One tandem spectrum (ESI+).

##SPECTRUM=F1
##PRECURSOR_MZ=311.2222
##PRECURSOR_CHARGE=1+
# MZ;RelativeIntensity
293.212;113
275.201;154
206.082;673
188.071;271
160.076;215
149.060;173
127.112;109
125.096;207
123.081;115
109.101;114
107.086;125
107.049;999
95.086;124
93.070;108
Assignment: Composition C18H31O4+; not identified further. Confidence 0.99. It comes off at 222 s.

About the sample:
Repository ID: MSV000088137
